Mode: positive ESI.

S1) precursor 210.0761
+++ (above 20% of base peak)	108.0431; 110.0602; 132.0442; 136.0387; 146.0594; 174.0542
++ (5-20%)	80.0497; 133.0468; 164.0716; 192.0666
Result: Likely formula C10H11NO4 ([M+H]+, ion C10H12NO4+). Retention 120 s.
Structure candidates for C10H11NO4 [M+H]+, most likely first: 4-(2-hydroxyanilino)-4-oxobutanoic acid, O=C(O)CCC(=O)Nc1ccccc1O, p=0.39; 4-(2-amino-5-hydroxyphenyl)-4-oxobutanoic acid, Nc1ccc(O)cc1C(=O)CCC(=O)O, p=0.05; 3-hydroxy-4-(2-hydroxyphenyl)iminobutanoic acid, O=C(O)CC(O)C=Nc1ccccc1O, p=0.03; none of these, p=0.53

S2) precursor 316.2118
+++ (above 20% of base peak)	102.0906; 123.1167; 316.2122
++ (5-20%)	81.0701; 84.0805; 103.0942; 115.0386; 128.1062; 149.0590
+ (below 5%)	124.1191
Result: Likely formula C16H29NO5 ([M+H]+, ion C16H30NO5+). Likely class: Fatty Acyls. Retention 136 s.
Structure candidates for C16H29NO5 [M+H]+, most likely first: COC(=O)CCC(=O)OCCN1C(C)(C)CC(O)CC1(C)C, p=0.11; CC1(C)CC(OC(=O)CCCC(=O)O)CC(C)(C)N1CCO (in silico), p=0.03; COC(=O)CCC(=O)OC1CC(C)(C)N(CCO)C(C)(C)C1 (in silico), p=0.03; none of these, p=0.83

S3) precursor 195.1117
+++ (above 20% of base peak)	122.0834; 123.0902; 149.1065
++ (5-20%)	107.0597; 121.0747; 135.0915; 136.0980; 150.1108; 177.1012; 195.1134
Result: Likely formula C10H14N2O2 ([M+H]+, ion C10H15N2O2+). Likely class: Diazines. Retention 155 s.
Structure candidates for C10H14N2O2 [M+H]+, most likely first: 4-(5,6-dimethylpyrazin-2-yl)butanoic acid, Cc1ncc(CCCC(=O)O)nc1C, p=0.10; Cc1cnc(C)c(CCCC(=O)O)n1 (in silico), p=0.07; Cc1cnc(CCCC(=O)O)c(C)n1 (in silico), p=0.04; none of these, p=0.79

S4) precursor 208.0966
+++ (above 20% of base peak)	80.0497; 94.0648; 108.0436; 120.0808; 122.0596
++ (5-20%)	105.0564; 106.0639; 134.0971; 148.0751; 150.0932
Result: The ion is C11H14NO3+. Retention 159 s.

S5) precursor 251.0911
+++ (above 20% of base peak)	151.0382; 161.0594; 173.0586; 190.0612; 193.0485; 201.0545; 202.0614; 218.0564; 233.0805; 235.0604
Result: Likely formula C13H14O5 ([M+H]+, ion C13H15O5+). Retention 161 s.

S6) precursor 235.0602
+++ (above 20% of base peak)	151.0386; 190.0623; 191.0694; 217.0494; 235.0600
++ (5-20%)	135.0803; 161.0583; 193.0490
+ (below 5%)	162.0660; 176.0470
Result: Likely formula C12H10O5 ([M+H]+, ion C12H11O5+). Retention 170 s.
Structure candidates for C12H10O5 [M+H]+, most likely first: Cc1cc(O)cc2oc(CC(=O)O)cc(=O)c12 (in silico), p=0.09; 2-(5-hydroxy-7-methyl-2-oxochromen-4-yl)acetic acid, Cc1cc(O)c2c(CC(=O)O)cc(=O)oc2c1, p=0.05; COc1ccc2c(CC(=O)O)cc(=O)oc2c1, p=0.03; none of these, p=0.83

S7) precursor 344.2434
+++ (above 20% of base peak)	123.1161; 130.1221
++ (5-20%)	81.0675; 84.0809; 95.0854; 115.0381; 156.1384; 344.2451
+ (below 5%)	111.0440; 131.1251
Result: Likely formula C18H33NO5 ([M+H]+, ion C18H34NO5+). Retention 174 s.

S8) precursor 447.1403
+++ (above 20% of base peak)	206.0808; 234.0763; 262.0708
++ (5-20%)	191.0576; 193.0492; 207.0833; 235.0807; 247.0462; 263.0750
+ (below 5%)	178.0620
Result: Trichodermamide C, C21H22N2O9, [M+H]+, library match (level 2). SMILES COc1ccc2cc(N(C)C(=O)C3=NOC4C(O)C=CC(O)C4(O)C3)c(=O)oc2c1OC. Compound class: Coumarins and derivatives. Retention 176 s.

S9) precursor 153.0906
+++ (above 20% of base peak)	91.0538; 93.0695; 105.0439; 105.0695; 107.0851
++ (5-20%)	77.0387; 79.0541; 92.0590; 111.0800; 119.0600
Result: The ion is C9H13O2+. Retention 178 s.

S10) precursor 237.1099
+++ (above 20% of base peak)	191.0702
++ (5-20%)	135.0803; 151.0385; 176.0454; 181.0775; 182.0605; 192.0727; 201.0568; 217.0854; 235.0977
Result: No confident match or formula. Retention 180 s.

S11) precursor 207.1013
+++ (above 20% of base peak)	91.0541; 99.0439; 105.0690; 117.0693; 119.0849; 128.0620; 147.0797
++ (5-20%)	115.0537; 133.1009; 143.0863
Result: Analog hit: acremine A | CC(C)(O)C=CC1=CC(=O)C(C)(O)CC1O | [M+H-H2O]+ | delta -2.0157 | -H2. That gives C12H15O3+. The formula is firmer than the structure. Retention 182 s.

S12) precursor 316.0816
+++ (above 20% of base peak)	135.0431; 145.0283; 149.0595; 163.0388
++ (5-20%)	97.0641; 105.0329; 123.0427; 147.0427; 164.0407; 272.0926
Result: The ion is C16H14NO6+. Likely class: Cinnamic acids and derivatives. Retention 188 s.

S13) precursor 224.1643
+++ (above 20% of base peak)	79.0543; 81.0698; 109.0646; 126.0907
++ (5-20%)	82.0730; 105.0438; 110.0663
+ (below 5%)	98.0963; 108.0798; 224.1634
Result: Likely formula C13H21NO2 ([M+H]+, ion C13H22NO2+). Retention 194 s.

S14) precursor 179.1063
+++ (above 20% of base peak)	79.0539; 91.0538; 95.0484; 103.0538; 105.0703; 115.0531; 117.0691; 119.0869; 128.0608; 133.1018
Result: The ion is C11H15O2+. This ion alone may not settle the call. Retention 197 s.

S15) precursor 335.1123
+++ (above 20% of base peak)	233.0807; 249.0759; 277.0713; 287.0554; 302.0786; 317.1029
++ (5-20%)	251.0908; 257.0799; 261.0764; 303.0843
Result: Likely formula C17H18O7 ([M+H]+, ion C17H19O7+). Retention 198 s.
Structure candidates for C17H18O7 [M+H]+, most likely first: COC1=CC(=O)CC(C)(O)C12Oc1cc(OC)cc(OC)c1C2=O (in silico), p=0.13; none of these, p=0.87

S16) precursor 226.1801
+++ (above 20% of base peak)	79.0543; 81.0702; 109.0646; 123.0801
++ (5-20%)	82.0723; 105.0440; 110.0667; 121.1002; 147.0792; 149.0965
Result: The ion is C13H24NO2+. Retention 202 s.

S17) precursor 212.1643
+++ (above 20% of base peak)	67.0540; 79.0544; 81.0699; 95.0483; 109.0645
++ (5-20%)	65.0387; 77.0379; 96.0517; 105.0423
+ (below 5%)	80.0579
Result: The ion is C12H22NO2+. Retention 211 s.

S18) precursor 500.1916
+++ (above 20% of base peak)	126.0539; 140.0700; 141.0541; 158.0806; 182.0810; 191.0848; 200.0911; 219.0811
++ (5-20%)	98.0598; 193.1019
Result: Level 2: C26H29NO9 | [M+H]+ | COCC1OC(OC2OC(=O)C(C(O)c3ccccc3)=C2c2ccccc2)C(N=C(C)O)C(O)C1O. Class: Organic oxygen compounds / Organooxygen compounds. Retention 213 s.

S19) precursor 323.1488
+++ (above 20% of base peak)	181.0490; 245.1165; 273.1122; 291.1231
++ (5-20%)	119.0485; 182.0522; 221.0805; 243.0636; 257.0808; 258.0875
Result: Likely formula C17H22O6 ([M+H]+, ion C17H23O6+). Retention 215 s.

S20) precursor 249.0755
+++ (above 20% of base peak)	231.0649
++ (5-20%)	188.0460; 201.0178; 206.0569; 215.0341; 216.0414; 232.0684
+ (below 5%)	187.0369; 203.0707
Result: Likely formula C13H12O5 ([M+H]+, ion C13H13O5+). Retention 215 s.
Structure candidates for C13H12O5 [M+H]+, most likely first: 4,9-dimethoxy-7H-furo[3,2-g]chromen-7-ol, COc1c2c(c(OC)c3occc13)OC(O)C=C2, p=0.13; COc1cc2oc(C)cc(=O)c2c(O)c1C(C)=O (in silico), p=0.03; none of these, p=0.84

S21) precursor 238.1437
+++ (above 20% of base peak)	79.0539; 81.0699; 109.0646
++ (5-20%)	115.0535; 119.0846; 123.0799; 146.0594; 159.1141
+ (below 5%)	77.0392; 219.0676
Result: The ion is C13H20NO3+. Retention 221 s.

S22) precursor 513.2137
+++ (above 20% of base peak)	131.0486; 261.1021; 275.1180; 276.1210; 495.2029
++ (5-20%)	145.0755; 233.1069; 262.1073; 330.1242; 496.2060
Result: Likely formula C29H28N4O5 ([M+H]+, ion C29H29N4O5+). Likely class: Carboxylic acids and derivatives. Retention 222 s.

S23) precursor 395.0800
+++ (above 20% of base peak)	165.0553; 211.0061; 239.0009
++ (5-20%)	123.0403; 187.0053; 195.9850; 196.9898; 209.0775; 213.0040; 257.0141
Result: Unassigned. Retention 223 s.

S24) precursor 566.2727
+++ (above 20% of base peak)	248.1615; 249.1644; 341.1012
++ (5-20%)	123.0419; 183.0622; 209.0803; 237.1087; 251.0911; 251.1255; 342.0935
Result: No annotation. Retention 230 s.

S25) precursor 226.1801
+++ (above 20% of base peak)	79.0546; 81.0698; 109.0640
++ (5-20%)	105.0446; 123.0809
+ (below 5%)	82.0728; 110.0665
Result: The ion is C13H24NO2+. Retention 231 s.

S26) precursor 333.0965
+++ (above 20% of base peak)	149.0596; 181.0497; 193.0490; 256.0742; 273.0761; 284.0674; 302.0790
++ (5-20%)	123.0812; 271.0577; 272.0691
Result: The ion is C17H17O7+. Retention 231 s.

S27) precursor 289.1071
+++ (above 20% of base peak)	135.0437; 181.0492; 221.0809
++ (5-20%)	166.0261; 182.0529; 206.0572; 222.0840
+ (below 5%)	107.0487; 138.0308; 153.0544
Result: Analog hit: Dechlorogriseofulvin | COC1=CC(=O)CC(C)C12Oc1cc(OC)cc(OC)c1C2=O | [M+H]+ | delta -30.0106 | -CH2O. Formula C16H16O5, [M+H]+. The scaffold is a hypothesis. Retention 233 s.

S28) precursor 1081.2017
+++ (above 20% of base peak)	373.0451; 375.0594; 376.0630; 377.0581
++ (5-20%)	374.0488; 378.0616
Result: Not annotated. Retention 242 s.

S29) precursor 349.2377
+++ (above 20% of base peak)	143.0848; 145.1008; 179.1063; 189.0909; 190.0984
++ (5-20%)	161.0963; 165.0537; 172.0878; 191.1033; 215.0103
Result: The ion is C21H33O4+. Retention 245 s.

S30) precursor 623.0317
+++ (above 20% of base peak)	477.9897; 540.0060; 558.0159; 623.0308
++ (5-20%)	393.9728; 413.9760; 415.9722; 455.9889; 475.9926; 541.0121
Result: No confident match or formula. Retention 253 s.

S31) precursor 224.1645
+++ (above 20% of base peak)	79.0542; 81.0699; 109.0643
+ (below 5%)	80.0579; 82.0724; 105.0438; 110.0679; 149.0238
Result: The ion is C13H22NO2+. Retention 254 s.

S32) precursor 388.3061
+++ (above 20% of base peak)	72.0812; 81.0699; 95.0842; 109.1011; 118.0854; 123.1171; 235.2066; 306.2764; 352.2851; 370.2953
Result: Likely formula C21H41NO5 ([M+H]+, ion C21H42NO5+). Retention 256 s.

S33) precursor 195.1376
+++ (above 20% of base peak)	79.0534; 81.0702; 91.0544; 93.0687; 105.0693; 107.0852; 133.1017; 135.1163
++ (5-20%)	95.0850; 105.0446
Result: The ion is C12H19O2+. Retention 260 s.

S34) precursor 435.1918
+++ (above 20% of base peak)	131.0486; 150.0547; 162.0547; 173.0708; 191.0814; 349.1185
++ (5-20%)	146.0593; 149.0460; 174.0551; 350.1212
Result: The ion is C25H27N2O5+. Likely class: Carboxylic acids and derivatives. Retention 260 s.

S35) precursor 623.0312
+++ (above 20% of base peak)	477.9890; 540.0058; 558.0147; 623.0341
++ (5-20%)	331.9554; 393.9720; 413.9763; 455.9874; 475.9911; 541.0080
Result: No confident match or formula. Retention 263 s.

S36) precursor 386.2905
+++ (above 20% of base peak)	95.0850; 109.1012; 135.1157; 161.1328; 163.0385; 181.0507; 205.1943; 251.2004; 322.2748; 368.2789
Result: Likely formula C21H39NO5 ([M+H]+, ion C21H40NO5+). Retention 264 s.
Structure candidates for C21H39NO5 [M+H]+, most likely first: CC(C)C(NC(=O)CCCCCCCCC(=O)CCCCCCO)C(=O)O (in silico), p=0.14; none of these, p=0.86

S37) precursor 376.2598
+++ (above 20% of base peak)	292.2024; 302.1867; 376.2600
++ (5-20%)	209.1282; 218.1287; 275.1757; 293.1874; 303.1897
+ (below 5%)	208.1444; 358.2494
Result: The ion is C21H34N3O3+. Likely class: Benzene and substituted derivatives. Retention 266 s.

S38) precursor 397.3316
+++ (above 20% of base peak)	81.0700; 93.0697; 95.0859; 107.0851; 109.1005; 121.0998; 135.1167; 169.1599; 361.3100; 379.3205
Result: Level 3: related to FA 20:2, with +C4H8O2 (+88.0524 Da). Ion C24H45O4+, neutral C24H44O4. Treat the relationship as a lead only. Retention 268 s.

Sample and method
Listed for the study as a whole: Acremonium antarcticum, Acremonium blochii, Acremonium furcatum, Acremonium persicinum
Instrument: impact HD
Preparation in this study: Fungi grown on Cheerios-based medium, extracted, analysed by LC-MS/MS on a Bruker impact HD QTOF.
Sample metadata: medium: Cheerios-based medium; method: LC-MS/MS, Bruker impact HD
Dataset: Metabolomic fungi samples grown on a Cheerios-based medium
